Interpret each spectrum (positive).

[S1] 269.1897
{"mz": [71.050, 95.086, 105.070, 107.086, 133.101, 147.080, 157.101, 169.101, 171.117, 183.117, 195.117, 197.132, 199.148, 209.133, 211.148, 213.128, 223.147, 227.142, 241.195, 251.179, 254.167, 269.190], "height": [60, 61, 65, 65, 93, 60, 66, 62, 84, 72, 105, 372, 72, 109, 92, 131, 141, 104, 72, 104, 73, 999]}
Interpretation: The ion is C19H25O+. Confidence 0.99. Eluted at 260 s.
Annotated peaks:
- 71.050: C4H7O+
- 95.086: C7H11+
- 105.070: C8H9+
- 107.086: C8H11+
- 133.101: C10H13+
- 147.080: C10H11O+
- 157.101: C12H13+
- 169.101: C13H13+
- 171.117: C13H15+ loss of C6H10O
- 183.117: C14H15+ loss of C5H10O
- 195.117: C15H15+ loss of C4H10O
- 197.132: C15H17+ loss of C4H8O
- 199.148: C15H19+ loss of C4H6O
- 209.133: C16H17+ loss of C3H8O
- 211.148: C16H19+ loss of C3H6O
- 213.128: C15H17O+ loss of C4H8
- 223.147: C17H19+ loss of C2H6O
- 241.195: C18H25+ loss of CO
- 251.179: C19H23+ loss of H2O
- 254.167: C18H22O+•
- 269.190: C19H25O+ (precursor)

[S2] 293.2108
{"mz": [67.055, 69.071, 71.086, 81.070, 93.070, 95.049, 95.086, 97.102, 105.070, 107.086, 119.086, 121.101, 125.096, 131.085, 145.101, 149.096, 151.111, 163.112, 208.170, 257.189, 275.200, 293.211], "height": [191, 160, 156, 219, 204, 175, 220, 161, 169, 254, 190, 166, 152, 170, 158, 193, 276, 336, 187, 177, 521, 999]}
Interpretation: The ion is C18H29O3+. Confidence 1.00. Eluted at 261 s.
Annotated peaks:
- 67.055: C5H7+
- 69.071: C5H9+
- 71.086: C5H11+
- 81.070: C6H9+
- 93.070: C7H9+
- 95.049: C6H7O+
- 95.086: C7H11+
- 97.102: C7H13+
- 105.070: C8H9+
- 107.086: C8H11+
- 119.086: C9H11+
- 121.101: C9H13+
- 125.096: C8H13O+
- 131.085: C10H11+
- 145.101: C11H13+
- 149.096: C10H13O+
- 151.111: C10H15O+
- 163.112: C11H15O+
- 257.189: C18H25O+ loss of 2 H2O
- 275.200: C18H27O2+ loss of H2O
- 293.211: C18H29O3+ (precursor)

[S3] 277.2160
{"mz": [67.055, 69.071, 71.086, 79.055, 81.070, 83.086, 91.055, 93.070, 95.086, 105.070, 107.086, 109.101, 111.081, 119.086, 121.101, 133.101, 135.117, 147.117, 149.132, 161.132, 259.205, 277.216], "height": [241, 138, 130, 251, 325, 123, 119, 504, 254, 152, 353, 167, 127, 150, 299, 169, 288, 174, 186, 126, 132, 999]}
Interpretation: The ion is C18H29O2+. Confidence 1.00. Eluted at 263 s.
Annotated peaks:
- 67.055: C5H7+
- 69.071: C5H9+
- 71.086: C5H11+
- 79.055: C6H7+
- 81.070: C6H9+
- 83.086: C6H11+
- 91.055: C7H7+
- 93.070: C7H9+
- 95.086: C7H11+
- 105.070: C8H9+
- 107.086: C8H11+
- 109.101: C8H13+
- 111.081: C7H11O+
- 119.086: C9H11+
- 121.101: C9H13+
- 133.101: C10H13+
- 135.117: C10H15+
- 147.117: C11H15+
- 149.132: C11H17+
- 161.132: C12H17+
- 259.205: C18H27O+ loss of H2O
- 277.216: C18H29O2+ (precursor)

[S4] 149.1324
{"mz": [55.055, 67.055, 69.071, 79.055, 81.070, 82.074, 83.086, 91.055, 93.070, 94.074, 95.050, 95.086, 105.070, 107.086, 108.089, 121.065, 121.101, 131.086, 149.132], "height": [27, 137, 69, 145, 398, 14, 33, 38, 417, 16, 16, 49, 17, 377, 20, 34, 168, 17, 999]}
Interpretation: The ion is C11H17+. Confidence 1.00. Eluted at 264 s.
Annotated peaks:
- 55.055: C4H7+ loss of C7H10
- 67.055: C5H7+ loss of C6H10
- 69.071: C5H9+ loss of C6H8
- 79.055: C6H7+ loss of C5H10
- 81.070: C6H9+ loss of C5H8
- 83.086: C6H11+ loss of C5H6
- 91.055: C7H7+ loss of C4H10
- 93.070: C7H9+ loss of C4H8
- 95.086: C7H11+ loss of C4H6
- 107.086: C8H11+ loss of C3H6
- 121.101: C9H13+ loss of C2H4
- 149.132: C11H17+ (precursor)

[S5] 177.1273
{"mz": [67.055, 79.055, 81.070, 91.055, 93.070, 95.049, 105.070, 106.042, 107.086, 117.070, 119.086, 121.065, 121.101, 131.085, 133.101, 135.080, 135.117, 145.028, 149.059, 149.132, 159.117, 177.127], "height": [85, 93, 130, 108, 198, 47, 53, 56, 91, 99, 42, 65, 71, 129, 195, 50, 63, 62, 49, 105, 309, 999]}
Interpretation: The ion is C12H17O+. Confidence 1.00. Eluted at 264 s.
Annotated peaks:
- 67.055: C5H7+
- 79.055: C6H7+ loss of C6H10O
- 81.070: C6H9+ loss of C6H8O
- 91.055: C7H7+ loss of C5H10O
- 93.070: C7H9+ loss of C5H8O
- 95.049: C6H7O+ loss of C6H10
- 105.070: C8H9+ loss of C4H8O
- 106.042: C7H6O+•
- 107.086: C8H11+ loss of C4H6O
- 117.070: C9H9+ loss of C3H8O
- 119.086: C9H11+ loss of C3H6O
- 121.065: C8H9O+ loss of C4H8
- 121.101: C9H13+ loss of C3H4O
- 131.085: C10H11+ loss of C2H6O
- 133.101: C10H13+ loss of C2H4O
- 135.080: C9H11O+ loss of C3H6
- 135.117: C10H15+ loss of C2H2O
- 149.132: C11H17+ loss of CO
- 159.117: C12H15+ loss of H2O
- 177.127: C12H17O+ (precursor)

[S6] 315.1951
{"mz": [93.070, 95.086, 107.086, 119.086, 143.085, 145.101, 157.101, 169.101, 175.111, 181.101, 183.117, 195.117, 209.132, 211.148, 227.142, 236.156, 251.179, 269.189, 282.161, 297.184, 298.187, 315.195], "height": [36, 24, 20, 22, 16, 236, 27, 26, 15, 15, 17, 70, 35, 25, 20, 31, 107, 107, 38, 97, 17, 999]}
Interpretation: The ion is C20H27O3+. Class: Prenol lipids. Confidence 1.00. Eluted at 265 s.
Annotated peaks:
- 93.070: C7H9+
- 95.086: C7H11+
- 107.086: C8H11+
- 119.086: C9H11+
- 143.085: C11H11+
- 145.101: C11H13+
- 157.101: C12H13+
- 169.101: C13H13+
- 175.111: C12H15O+
- 181.101: C14H13+
- 183.117: C14H15+
- 195.117: C15H15+
- 209.132: C16H17+
- 211.148: C16H19+
- 236.156: C18H20+•
- 251.179: C19H23+ loss of CH2O2 + H2O
- 269.189: C19H25O+ loss of CH2O2
- 297.184: C20H25O2+ loss of H2O
- 315.195: C20H27O3+ (precursor)

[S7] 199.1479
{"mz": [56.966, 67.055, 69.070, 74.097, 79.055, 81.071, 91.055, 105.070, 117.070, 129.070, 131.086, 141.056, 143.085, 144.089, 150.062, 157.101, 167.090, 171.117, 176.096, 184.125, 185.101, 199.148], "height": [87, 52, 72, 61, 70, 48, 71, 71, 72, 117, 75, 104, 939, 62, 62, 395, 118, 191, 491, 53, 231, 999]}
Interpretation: The ion is C15H19+. Confidence 1.00. Eluted at 265 s.
Annotated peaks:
- 67.055: C5H7+
- 69.070: C5H9+
- 79.055: C6H7+
- 81.071: C6H9+
- 91.055: C7H7+
- 105.070: C8H9+ loss of C7H10
- 117.070: C9H9+ loss of C6H10
- 129.070: C10H9+ loss of C5H10
- 131.086: C10H11+ loss of C5H8
- 143.085: C11H11+ loss of C4H8
- 157.101: C12H13+ loss of C3H6
- 171.117: C13H15+ loss of C2H4
- 199.148: C15H19+ (precursor)

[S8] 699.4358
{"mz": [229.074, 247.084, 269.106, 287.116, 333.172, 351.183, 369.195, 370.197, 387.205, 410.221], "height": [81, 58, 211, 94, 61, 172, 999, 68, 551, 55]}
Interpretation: Not annotated. Eluted at 265 s.

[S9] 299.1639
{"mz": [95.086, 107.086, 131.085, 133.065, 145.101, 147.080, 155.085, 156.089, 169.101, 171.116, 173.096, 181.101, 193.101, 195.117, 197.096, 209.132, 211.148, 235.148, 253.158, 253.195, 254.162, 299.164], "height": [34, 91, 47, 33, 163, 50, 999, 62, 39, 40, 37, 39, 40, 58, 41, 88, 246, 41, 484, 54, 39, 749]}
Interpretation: The ion is C19H23O3+. Confidence 1.00. Eluted at 266 s.
Annotated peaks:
- 107.086: C8H11+
- 131.085: C10H11+
- 145.101: C11H13+
- 147.080: C10H11O+
- 155.085: C12H11+
- 171.116: C13H15+
- 193.101: C15H13+
- 195.117: C15H15+
- 197.096: C14H13O+
- 209.132: C16H17+ loss of C3H6O3
- 211.148: C16H19+ loss of C3H4O3
- 235.148: C18H19+ loss of CH2O2 + H2O
- 253.158: C18H21O+ loss of CH2O2
- 299.164: C19H23O3+ (precursor)

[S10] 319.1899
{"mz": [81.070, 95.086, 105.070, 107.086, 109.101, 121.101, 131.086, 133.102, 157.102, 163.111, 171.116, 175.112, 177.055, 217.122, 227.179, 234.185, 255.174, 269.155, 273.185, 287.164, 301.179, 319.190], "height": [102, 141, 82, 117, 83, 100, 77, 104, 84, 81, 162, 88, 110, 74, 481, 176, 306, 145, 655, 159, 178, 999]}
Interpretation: The ion is C19H27O4+. Confidence 1.00. Eluted at 266 s.
Annotated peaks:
- 81.070: C6H9+
- 95.086: C7H11+
- 105.070: C8H9+
- 107.086: C8H11+
- 109.101: C8H13+
- 121.101: C9H13+
- 131.086: C10H11+
- 133.102: C10H13+
- 157.102: C12H13+
- 163.111: C11H15O+
- 171.116: C13H15+
- 175.112: C12H15O+
- 177.055: C10H9O3+
- 217.122: C14H17O2+
- 227.179: C17H23+ loss of C2H4O4
- 255.174: C18H23O+ loss of CH2O2 + H2O
- 269.155: C18H21O2+ loss of CH6O2
- 273.185: C18H25O2+ loss of CH2O2
- 287.164: C18H23O3+ loss of CH4O
- 319.190: C19H27O4+ (precursor)

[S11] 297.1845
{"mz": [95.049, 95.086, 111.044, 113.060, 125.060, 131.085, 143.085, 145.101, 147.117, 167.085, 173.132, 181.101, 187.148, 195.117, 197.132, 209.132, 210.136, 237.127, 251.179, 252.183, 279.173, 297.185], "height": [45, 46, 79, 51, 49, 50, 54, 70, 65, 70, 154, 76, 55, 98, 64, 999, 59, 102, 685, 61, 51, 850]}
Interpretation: The ion is C20H25O2+. Confidence 1.00. Eluted at 268 s.
Annotated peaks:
- 95.049: C6H7O+
- 95.086: C7H11+
- 111.044: C6H7O2+
- 113.060: C6H9O2+
- 125.060: C7H9O2+
- 131.085: C10H11+
- 143.085: C11H11+
- 145.101: C11H13+
- 147.117: C11H15+
- 167.085: C13H11+
- 173.132: C13H17+
- 181.101: C14H13+
- 187.148: C14H19+
- 195.117: C15H15+
- 197.132: C15H17+
- 209.132: C16H17+ loss of C4H8O2
- 237.127: C17H17O+ loss of C3H8O
- 251.179: C19H23+ loss of CH2O2
- 297.185: C20H25O2+ (precursor)

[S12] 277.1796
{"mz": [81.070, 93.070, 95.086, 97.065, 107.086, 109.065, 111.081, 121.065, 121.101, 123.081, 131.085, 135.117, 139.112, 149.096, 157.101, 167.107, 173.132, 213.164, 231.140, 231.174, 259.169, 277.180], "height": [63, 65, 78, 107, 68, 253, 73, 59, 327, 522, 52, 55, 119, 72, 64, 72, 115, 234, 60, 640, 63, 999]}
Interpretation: The ion is C17H25O3+. Confidence 1.00. Eluted at 270 s.
Annotated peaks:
- 81.070: C6H9+
- 93.070: C7H9+
- 95.086: C7H11+
- 97.065: C6H9O+
- 107.086: C8H11+
- 109.065: C7H9O+
- 111.081: C7H11O+
- 121.065: C8H9O+
- 121.101: C9H13+
- 123.081: C8H11O+
- 131.085: C10H11+
- 135.117: C10H15+
- 139.112: C9H15O+
- 149.096: C10H13O+
- 157.101: C12H13+
- 167.107: C10H15O2+
- 173.132: C13H17+
- 213.164: C16H21+ loss of CH2O2 + H2O
- 231.174: C16H23O+ loss of CH2O2
- 259.169: C17H23O2+ loss of H2O
- 277.180: C17H25O3+ (precursor)

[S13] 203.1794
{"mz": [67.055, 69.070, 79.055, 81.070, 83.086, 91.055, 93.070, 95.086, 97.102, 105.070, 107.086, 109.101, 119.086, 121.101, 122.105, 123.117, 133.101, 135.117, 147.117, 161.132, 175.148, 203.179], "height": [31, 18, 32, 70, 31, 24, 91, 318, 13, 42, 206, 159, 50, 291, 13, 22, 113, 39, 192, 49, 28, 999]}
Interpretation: The ion is C15H23+. Confidence 1.00. Eluted at 270 s.
Annotated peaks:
- 67.055: C5H7+
- 69.070: C5H9+
- 79.055: C6H7+
- 81.070: C6H9+
- 83.086: C6H11+
- 91.055: C7H7+
- 93.070: C7H9+
- 95.086: C7H11+
- 97.102: C7H13+
- 105.070: C8H9+ loss of C7H14
- 107.086: C8H11+ loss of C7H12
- 109.101: C8H13+ loss of C7H10
- 119.086: C9H11+ loss of C6H12
- 121.101: C9H13+ loss of C6H10
- 123.117: C9H15+ loss of C6H8
- 133.101: C10H13+ loss of C5H10
- 135.117: C10H15+ loss of C5H8
- 147.117: C11H15+ loss of C4H8
- 161.132: C12H17+ loss of C3H6
- 175.148: C13H19+ loss of C2H4
- 203.179: C15H23+ (precursor)

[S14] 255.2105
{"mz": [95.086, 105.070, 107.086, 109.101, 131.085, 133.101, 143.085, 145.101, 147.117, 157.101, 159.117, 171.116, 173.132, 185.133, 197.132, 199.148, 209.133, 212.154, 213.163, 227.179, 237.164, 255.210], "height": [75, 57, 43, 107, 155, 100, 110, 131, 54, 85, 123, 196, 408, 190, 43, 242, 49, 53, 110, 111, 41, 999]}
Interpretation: The ion is C19H27+. Confidence 1.00. Eluted at 271 s.
Annotated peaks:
- 95.086: C7H11+
- 105.070: C8H9+
- 107.086: C8H11+
- 109.101: C8H13+
- 131.085: C10H11+
- 133.101: C10H13+
- 143.085: C11H11+
- 145.101: C11H13+
- 147.117: C11H15+
- 157.101: C12H13+ loss of C7H14
- 159.117: C12H15+ loss of C7H12
- 171.116: C13H15+ loss of C6H12
- 173.132: C13H17+ loss of C6H10
- 185.133: C14H17+ loss of C5H10
- 197.132: C15H17+ loss of C4H10
- 199.148: C15H19+ loss of C4H8
- 213.163: C16H21+ loss of C3H6
- 227.179: C17H23+ loss of C2H4
- 255.210: C19H27+ (precursor)

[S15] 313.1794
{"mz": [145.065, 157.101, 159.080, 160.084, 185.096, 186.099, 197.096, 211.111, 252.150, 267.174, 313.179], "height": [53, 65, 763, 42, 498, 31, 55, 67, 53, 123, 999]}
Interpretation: The ion is C20H25O3+. Class: Prenol lipids. Confidence 1.00. Eluted at 275 s.
Annotated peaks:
- 145.065: C10H9O+
- 157.101: C12H13+
- 159.080: C11H11O+
- 185.096: C13H13O+
- 197.096: C14H13O+
- 211.111: C15H15O+
- 267.174: C19H23O+ loss of CH2O2
- 313.179: C20H25O3+ (precursor)

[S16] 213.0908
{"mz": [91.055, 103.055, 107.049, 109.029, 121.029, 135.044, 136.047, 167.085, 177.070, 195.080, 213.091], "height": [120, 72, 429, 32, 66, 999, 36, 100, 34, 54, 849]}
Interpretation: The ion is C14H13O2+. Class: Stilbenes. Confidence 1.00. Eluted at 278 s.
Annotated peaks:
- 91.055: C7H7+
- 103.055: C8H7+
- 107.049: C7H7O+
- 121.029: C7H5O2+ loss of C7H8
- 135.044: C8H7O2+ loss of C6H6
- 167.085: C13H11+ loss of CH2O2
- 195.080: C14H11O+ loss of H2O
- 213.091: C14H13O2+ (precursor)

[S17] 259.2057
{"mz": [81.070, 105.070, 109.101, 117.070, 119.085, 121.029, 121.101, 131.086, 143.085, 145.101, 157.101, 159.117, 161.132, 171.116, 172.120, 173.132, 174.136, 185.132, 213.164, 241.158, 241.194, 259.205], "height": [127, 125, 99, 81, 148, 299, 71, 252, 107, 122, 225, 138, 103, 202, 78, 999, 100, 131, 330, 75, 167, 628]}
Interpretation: The ion is C18H27O+. Confidence 1.00. Eluted at 279 s.
Annotated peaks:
- 81.070: C6H9+
- 105.070: C8H9+
- 109.101: C8H13+
- 117.070: C9H9+
- 119.085: C9H11+
- 121.101: C9H13+
- 131.086: C10H11+
- 143.085: C11H11+
- 145.101: C11H13+
- 157.101: C12H13+
- 159.117: C12H15+
- 161.132: C12H17+ loss of C6H10O
- 171.116: C13H15+ loss of C5H12O
- 173.132: C13H17+ loss of C5H10O
- 185.132: C14H17+ loss of C4H10O
- 213.164: C16H21+ loss of C2H6O
- 259.205: C18H27O+ (precursor)

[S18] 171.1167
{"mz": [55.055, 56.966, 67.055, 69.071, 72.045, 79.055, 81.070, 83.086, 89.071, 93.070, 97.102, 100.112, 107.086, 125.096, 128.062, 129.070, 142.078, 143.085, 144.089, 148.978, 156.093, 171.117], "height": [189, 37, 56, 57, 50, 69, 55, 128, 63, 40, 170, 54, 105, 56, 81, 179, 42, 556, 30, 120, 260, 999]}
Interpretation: The ion is C13H15+. Confidence 0.95. May be an in-source fragment of S17. Eluted at 279 s.
Annotated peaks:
- 55.055: C4H7+
- 67.055: C5H7+
- 69.071: C5H9+
- 79.055: C6H7+ loss of C7H8
- 81.070: C6H9+ loss of C7H6
- 83.086: C6H11+ loss of C7H4
- 93.070: C7H9+ loss of C6H6
- 107.086: C8H11+ loss of C5H4
- 128.062: C10H8+•
- 129.070: C10H9+ loss of C3H6
- 143.085: C11H11+ loss of C2H4
- 156.093: C12H12+•
- 171.117: C13H15+ (precursor)

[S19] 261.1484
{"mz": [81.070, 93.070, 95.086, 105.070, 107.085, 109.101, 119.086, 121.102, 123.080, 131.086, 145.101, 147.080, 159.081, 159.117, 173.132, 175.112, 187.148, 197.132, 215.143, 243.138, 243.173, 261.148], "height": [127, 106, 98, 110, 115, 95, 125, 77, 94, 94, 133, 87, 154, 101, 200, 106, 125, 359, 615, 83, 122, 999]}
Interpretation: Ion C16H21O3+, likely [M+H]+ of C16H20O3; structure open. Confidence 0.78. Eluted at 280 s.
Annotated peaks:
- 81.070: C6H9+
- 93.070: C7H9+
- 95.086: C7H11+
- 105.070: C8H9+
- 107.085: C8H11+
- 109.101: C8H13+
- 119.086: C9H11+
- 121.102: C9H13+
- 123.080: C8H11O+
- 131.086: C10H11+
- 145.101: C11H13+
- 147.080: C10H11O+
- 159.081: C11H11O+
- 159.117: C12H15+
- 173.132: C13H17+ loss of C3H4O3
- 175.112: C12H15O+ loss of C4H6O2
- 187.148: C14H19+ loss of C2H2O3
- 197.132: C15H17+ loss of CH2O2 + H2O
- 215.143: C15H19O+ loss of CH2O2
- 243.138: C16H19O2+ loss of H2O
- 261.148: C16H21O3+ (precursor)

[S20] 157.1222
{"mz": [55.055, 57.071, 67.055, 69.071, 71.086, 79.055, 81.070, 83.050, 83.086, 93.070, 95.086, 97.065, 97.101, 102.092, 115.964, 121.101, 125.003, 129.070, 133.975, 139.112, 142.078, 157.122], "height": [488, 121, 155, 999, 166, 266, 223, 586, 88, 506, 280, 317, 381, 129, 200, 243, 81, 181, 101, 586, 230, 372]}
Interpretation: Ion C9H17O2+, likely [M+H]+ of C9H16O2; structure open. Class: Lactones. Confidence 0.91. Eluted at 282 s.
Annotated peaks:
- 55.055: C4H7+
- 57.071: C4H9+
- 67.055: C5H7+ loss of C4H10O2
- 69.071: C5H9+ loss of C4H8O2
- 71.086: C5H11+ loss of C4H6O2
- 79.055: C6H7+ loss of C3H10O2
- 81.070: C6H9+ loss of C3H8O2
- 83.050: C5H7O+ loss of C4H10O
- 83.086: C6H11+ loss of C3H6O2
- 93.070: C7H9+ loss of C2H8O2
- 95.086: C7H11+ loss of C2H6O2
- 97.065: C6H9O+ loss of C3H8O
- 97.101: C7H13+ loss of C2H4O2
- 121.101: C9H13+ loss of 2 H2O
- 139.112: C9H15O+ loss of H2O
- 157.122: C9H17O2+ (precursor)
Structure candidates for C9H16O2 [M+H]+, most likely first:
- Delta-nonalactone, CCCCC1CCCC(=O)O1: 0.28
- -Nonanolactone, CCCCCC1CCC(=O)O1: 0.14
- 3-Methyl-4-octanolide, CCCCC1OC(=O)CC1C: 0.05
- 4-Hydroxynonenal, CCCCCC(O)C=CC=O: 0.03
- not listed: 0.50

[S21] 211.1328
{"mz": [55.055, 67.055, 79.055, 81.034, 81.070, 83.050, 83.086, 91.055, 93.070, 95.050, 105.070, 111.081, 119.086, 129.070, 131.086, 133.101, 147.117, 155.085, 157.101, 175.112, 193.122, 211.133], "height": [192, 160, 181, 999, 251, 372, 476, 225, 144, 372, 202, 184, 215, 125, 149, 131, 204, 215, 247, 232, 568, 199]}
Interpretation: The ion is C12H19O3+. Confidence 1.00. Eluted at 284 s.
Annotated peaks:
- 55.055: C4H7+
- 67.055: C5H7+
- 79.055: C6H7+
- 81.034: C5H5O+
- 81.070: C6H9+
- 83.050: C5H7O+
- 83.086: C6H11+
- 91.055: C7H7+
- 93.070: C7H9+
- 95.050: C6H7O+
- 105.070: C8H9+
- 111.081: C7H11O+
- 119.086: C9H11+ loss of C3H8O3
- 129.070: C10H9+ loss of C2H10O3
- 131.086: C10H11+ loss of C2H8O3
- 133.101: C10H13+ loss of C2H6O3
- 147.117: C11H15+ loss of CH2O2 + H2O
- 157.101: C12H13+ loss of 3 H2O
- 175.112: C12H15O+ loss of 2 H2O
- 193.122: C12H17O2+ loss of H2O
- 211.133: C12H19O3+ (precursor)

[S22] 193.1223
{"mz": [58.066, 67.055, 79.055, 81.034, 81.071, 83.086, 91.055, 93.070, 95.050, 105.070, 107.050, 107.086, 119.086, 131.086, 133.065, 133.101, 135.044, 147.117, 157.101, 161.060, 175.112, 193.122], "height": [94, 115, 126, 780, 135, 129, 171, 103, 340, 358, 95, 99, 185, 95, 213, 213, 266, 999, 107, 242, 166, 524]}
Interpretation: The ion is C12H17O2+. Confidence 1.00. May be an in-source fragment of S21. Eluted at 285 s.
Annotated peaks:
- 67.055: C5H7+
- 79.055: C6H7+
- 81.034: C5H5O+
- 81.071: C6H9+
- 83.086: C6H11+
- 91.055: C7H7+
- 93.070: C7H9+
- 95.050: C6H7O+ loss of C6H10O
- 105.070: C8H9+ loss of C4H8O2
- 107.050: C7H7O+ loss of C5H10O
- 107.086: C8H11+ loss of C4H6O2
- 119.086: C9H11+ loss of C3H6O2
- 131.086: C10H11+ loss of C2H6O2
- 133.065: C9H9O+ loss of C3H8O
- 133.101: C10H13+ loss of C2H4O2
- 135.044: C8H7O2+ loss of C4H10
- 147.117: C11H15+ loss of CH2O2
- 157.101: C12H13+ loss of 2 H2O
- 175.112: C12H15O+ loss of H2O
- 193.122: C12H17O2+ (precursor)

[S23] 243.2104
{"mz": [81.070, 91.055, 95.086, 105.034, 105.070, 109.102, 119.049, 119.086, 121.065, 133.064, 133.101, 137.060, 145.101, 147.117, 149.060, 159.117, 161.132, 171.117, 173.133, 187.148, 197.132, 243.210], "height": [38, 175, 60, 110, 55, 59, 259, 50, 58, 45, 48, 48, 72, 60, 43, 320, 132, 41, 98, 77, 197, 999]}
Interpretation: The ion is C18H27+. Confidence 0.98. Eluted at 285 s.
Annotated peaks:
- 81.070: C6H9+
- 91.055: C7H7+
- 95.086: C7H11+
- 105.070: C8H9+
- 109.102: C8H13+
- 119.086: C9H11+
- 133.101: C10H13+
- 145.101: C11H13+ loss of C7H14
- 147.117: C11H15+ loss of C7H12
- 159.117: C12H15+ loss of C6H12
- 161.132: C12H17+ loss of C6H10
- 171.117: C13H15+ loss of C5H12
- 173.133: C13H17+ loss of C5H10
- 187.148: C14H19+ loss of C4H8
- 243.210: C18H27+ (precursor)

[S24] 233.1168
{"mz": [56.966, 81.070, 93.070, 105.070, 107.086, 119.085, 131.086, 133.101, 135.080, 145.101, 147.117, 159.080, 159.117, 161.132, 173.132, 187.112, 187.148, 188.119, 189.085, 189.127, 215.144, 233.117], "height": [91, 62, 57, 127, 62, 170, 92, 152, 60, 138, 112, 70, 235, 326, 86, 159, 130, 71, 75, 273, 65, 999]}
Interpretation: The ion is C14H17O3+. Confidence 0.98. Eluted at 286 s.
Annotated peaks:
- 81.070: C6H9+
- 93.070: C7H9+
- 105.070: C8H9+
- 107.086: C8H11+
- 119.085: C9H11+
- 131.086: C10H11+
- 133.101: C10H13+
- 135.080: C9H11O+ loss of C5H6O2
- 145.101: C11H13+ loss of C3H4O3
- 147.117: C11H15+ loss of C3H2O3
- 159.080: C11H11O+ loss of C3H6O2
- 159.117: C12H15+ loss of C2H2O3
- 161.132: C12H17+ loss of C2O3
- 187.112: C13H15O+ loss of CH2O2
- 189.127: C13H17O+ loss of CO2
- 233.117: C14H17O3+ (precursor)

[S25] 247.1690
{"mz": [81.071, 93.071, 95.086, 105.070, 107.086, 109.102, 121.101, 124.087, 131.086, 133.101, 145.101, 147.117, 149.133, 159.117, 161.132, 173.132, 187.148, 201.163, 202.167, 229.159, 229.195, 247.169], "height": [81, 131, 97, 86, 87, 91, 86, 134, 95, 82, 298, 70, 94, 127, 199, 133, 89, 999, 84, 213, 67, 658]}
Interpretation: The ion is C16H23O2+. Confidence 1.00. Eluted at 288 s.
Annotated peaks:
- 81.071: C6H9+
- 93.071: C7H9+
- 95.086: C7H11+
- 105.070: C8H9+
- 107.086: C8H11+
- 109.102: C8H13+
- 121.101: C9H13+
- 131.086: C10H11+
- 133.101: C10H13+
- 145.101: C11H13+
- 147.117: C11H15+
- 149.133: C11H17+ loss of C5H6O2
- 159.117: C12H15+ loss of C4H8O2
- 161.132: C12H17+ loss of C4H6O2
- 173.132: C13H17+ loss of C3H6O2
- 187.148: C14H19+ loss of C2H4O2
- 201.163: C15H21+ loss of CH2O2
- 229.159: C16H21O+ loss of H2O
- 247.169: C16H23O2+ (precursor)

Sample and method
Instrument: Q Exactive
Sample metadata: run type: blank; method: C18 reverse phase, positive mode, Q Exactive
Project: ONR Primary - Stool and Plasma
Tags: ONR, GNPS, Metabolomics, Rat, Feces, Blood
